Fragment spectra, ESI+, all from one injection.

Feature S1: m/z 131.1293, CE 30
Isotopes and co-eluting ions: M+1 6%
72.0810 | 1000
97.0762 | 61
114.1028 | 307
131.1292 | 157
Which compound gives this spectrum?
[M+H]+ of C5H14N4: Agmatine, N=C(N)NCCCCN. Likely class: Organonitrogen compounds. Confidence 0.93. Retention time: 0.4 min.
Possible structures for C5H14N4 [M+H]+ (probability): Agmatine, N=C(N)NCCCCN 0.93; something else 0.07
Peaks: 131.1292 C5H15N4+ (precursor); 114.1028 C5H12N3+; 72.0810 C4H10N+ (*CCCCN)

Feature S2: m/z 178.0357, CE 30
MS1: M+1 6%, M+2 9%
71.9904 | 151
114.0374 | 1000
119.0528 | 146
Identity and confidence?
The ion is C6H12NOS2+. Likely class: Sulfoxides. Possibly formed in the source. Confidence 1.00. Retention time: 0.5 min.
Peaks: 119.0528 C5H11OS+; 114.0374 C5H8NS+; 71.9904 C2H2NS+

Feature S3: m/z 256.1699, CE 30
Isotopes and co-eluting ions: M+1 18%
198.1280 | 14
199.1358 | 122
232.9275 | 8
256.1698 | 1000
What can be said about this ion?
The ion is C17H22NO+. Confidence 0.99. Retention time: 0.5 min.
Peaks: 256.1698 C17H22NO+ (precursor); 199.1358 C14H17N+•; 198.1280 C14H16N+

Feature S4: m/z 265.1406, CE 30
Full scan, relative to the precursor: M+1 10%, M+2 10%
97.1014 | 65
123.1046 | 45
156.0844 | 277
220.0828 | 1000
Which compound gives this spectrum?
Tentative composition C11H25N2OS2+. Another ion of the same compound would help confirm this. Confidence 0.69. Retention time: 0.5 min.
Peaks: 220.0828 C9H18NOS2+; 156.0844 C8H14NS+; 97.1014 C7H13+

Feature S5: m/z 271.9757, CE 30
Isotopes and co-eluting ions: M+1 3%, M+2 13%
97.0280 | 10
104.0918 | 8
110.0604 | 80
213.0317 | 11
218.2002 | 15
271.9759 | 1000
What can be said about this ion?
No confident match or formula. Retention time: 0.4 min.

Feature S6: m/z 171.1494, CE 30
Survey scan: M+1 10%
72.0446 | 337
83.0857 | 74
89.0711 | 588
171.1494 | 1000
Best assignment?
C9H19N2O+; most likely C9H18N2O as [M+H]+. No structure assigned. Confidence 0.90. Retention time: 0.5 min.
Possible structures for C9H18N2O [M+H]+ (probability): 3-Cyclohexyl-1,1-dimethylurea, CN(C)C(=O)NC1CCCCC1 0.28; something else 0.72
Peaks: 171.1494 C9H19N2O+ (precursor); 89.0711 C3H9N2O+; 83.0857 C6H11+; 72.0446 C3H6NO+

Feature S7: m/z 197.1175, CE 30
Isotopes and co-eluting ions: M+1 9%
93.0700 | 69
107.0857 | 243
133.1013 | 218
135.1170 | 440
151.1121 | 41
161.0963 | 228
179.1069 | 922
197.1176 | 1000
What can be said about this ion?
[M+H]+, C11H16O3, C1C(O)CC(C)(C)C2=CC(=O)OC12C, Loliolide [level 2]. Compound class: Organoheterocyclic compounds / Benzofurans. Retention time: 0.5 min.
Peaks: 197.1176 C11H17O3+ (precursor); 179.1069 C11H15O2+; 161.0963 C11H13O+; 151.1121 C10H15O+; 135.1170 C10H15+; 133.1013 C10H13+; 107.0857 C8H11+; 93.0700 C7H9+

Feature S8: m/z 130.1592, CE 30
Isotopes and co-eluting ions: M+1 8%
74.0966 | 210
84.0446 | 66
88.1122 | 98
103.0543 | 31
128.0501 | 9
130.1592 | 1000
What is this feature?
The ion is C8H20N+. Possibly formed in the source. Confidence 1.00. Retention time: 0.4 min.
Peaks: 130.1592 C8H20N+ (precursor); 88.1122 C5H14N+; 74.0966 C4H12N+

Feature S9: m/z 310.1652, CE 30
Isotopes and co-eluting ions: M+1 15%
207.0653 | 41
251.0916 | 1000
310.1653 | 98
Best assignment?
[M]+ of C16H24NO5: Sinapine, COc1cc(C=CC(=O)OCC[N+](C)(C)C)cc(OC)c1O. Confidence 0.94. Retention time: 0.4 min.
Possible structures for C16H24NO5 [M]+ (probability): Sinapine, COc1cc(C=CC(=O)OCC[N+](C)(C)C)cc(OC)c1O 0.94; something else 0.06
Peaks: 310.1653 C16H24NO5+ (precursor); 251.0916 C13H15O5+ (*CCOC(=O)C=Cc1cc(OC)c(O)c(OC)c1); 207.0653 C11H11O4+ (*C(=O)C=Cc1cc(OC)c(O)c(OC)c1)

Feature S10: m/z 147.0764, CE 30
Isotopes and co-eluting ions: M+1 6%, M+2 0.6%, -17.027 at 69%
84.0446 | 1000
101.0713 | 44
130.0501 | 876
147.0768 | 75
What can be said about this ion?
[M+H]+ of C5H10N2O3: Glutamine, NC(=O)CCC(N)C(=O)O. Likely class: Carboxylic acids and derivatives. Confidence 0.91. Retention time: 0.4 min.
Possible structures for C5H10N2O3 [M+H]+ (probability): Glutamine, NC(=O)CCC(N)C(=O)O 0.91; something else 0.09
Peaks: 147.0768 C5H11N2O3+ (precursor); 130.0501 C5H8NO3+; 101.0713 C4H9N2O+; 84.0446 C4H6NO+

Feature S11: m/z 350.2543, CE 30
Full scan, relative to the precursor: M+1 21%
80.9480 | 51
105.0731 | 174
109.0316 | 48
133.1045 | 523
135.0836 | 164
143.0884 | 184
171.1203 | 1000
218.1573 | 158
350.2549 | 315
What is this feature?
Not annotated. Retention time: 0.4 min.

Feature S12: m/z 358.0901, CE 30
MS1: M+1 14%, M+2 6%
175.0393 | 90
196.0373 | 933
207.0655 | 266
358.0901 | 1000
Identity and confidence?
The ion is C16H17NNaO7+. Another ion of the same compound would help confirm this. Confidence 0.98. Retention time: 0.4 min.
Peaks: 358.0901 C16H17NNaO7+ (precursor); 207.0655 C11H11O4+; 196.0373 C10H7NNaO2+; 175.0393 C10H7O3+

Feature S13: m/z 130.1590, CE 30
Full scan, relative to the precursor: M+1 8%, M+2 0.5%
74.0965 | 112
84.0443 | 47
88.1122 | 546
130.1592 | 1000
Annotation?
The ion is C8H20N+. Confidence 1.00. Retention time: 0.0 min.
Peaks: 130.1592 C8H20N+ (precursor); 88.1122 C5H14N+; 74.0965 C4H12N+

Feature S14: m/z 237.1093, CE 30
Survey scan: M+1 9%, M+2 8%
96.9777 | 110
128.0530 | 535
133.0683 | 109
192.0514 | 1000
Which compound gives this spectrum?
The ion is C9H21N2OS2+. Another ion of the same compound would help confirm this. Confidence 0.92. Retention time: 0.5 min.
Peaks: 192.0514 C7H14NOS2+; 133.0683 C6H13OS+; 128.0530 C6H10NS+; 96.9777 CH5OS2+

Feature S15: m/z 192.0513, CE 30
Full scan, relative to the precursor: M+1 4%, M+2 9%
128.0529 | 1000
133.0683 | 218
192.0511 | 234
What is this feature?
The ion is C7H14NOS2+. Likely class: Sulfoxides. Confidence 1.00. Retention time: 0.5 min.
Peaks: 192.0511 C7H14NOS2+ (precursor); 133.0683 C6H13OS+; 128.0529 C6H10NS+

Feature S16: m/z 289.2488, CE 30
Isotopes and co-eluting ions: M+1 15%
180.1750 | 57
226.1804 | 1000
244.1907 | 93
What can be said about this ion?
Tentative composition C15H33N2O3+. Confidence 0.61. Retention time: 0.5 min.
Peaks: 244.1907 C13H26NO3+; 226.1804 C13H24NO2+; 180.1750 C12H22N+

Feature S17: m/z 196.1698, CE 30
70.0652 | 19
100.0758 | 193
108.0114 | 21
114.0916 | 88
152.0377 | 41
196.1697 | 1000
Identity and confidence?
The ion is C12H22NO+. Confidence 0.97. Retention time: 0.4 min.
Peaks: 196.1697 C12H22NO+ (precursor); 114.0916 C6H12NO+; 100.0758 C5H10NO+; 70.0652 C4H8N+

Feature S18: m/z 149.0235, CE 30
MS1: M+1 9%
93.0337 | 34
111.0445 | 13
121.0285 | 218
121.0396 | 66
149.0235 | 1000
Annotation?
The ion is C8H5O3+. Confidence 1.00. Retention time: 0.1 min.
Peaks: 149.0235 C8H5O3+ (precursor); 121.0285 C7H5O2+; 93.0337 C6H5O+

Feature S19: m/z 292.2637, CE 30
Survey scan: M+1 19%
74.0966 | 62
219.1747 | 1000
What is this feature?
The ion is C19H34NO+. Likely class: Benzene and substituted derivatives. Confidence 1.00. Retention time: 0.6 min.
Peaks: 219.1747 C15H23O+; 74.0966 C4H12N+

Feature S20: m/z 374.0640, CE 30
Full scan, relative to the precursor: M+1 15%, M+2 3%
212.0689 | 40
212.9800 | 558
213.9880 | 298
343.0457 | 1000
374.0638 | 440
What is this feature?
The ion is C16H17KNO7+. Another ion of the same compound would help confirm this. Confidence 0.98. Retention time: 0.5 min.
Peaks: 374.0638 C16H17KNO7+ (precursor); 343.0457 C15H14KNO6+•; 212.9800 C6H6KO6+

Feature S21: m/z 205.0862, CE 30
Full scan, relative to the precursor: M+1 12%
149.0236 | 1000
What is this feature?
The ion is C12H13O3+. Confidence 1.00. Retention time: 0.1 min.
Possible structures for C12H14O4 [M+H-H2O]+ (probability): Diethyl phthalate, CCOC(=O)c1ccccc1C(=O)OCC 0.30; something else 0.70
Peaks: 149.0236 C8H5O3+

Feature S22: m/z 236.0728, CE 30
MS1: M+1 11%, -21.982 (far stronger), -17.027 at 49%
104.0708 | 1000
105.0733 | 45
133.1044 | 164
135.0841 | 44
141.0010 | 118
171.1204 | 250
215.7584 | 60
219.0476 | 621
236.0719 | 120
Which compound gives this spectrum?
Unassigned. Retention time: 0.3 min.

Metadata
Source: Arabidopsis thaliana
Instrument: Thermo Q Exactive HF hybrid Orbitrap
Material: plant tissue
Method: lipidomics, CSH C18, positive mode
Project: Arabidopsis Nit1 knockout metabolomics
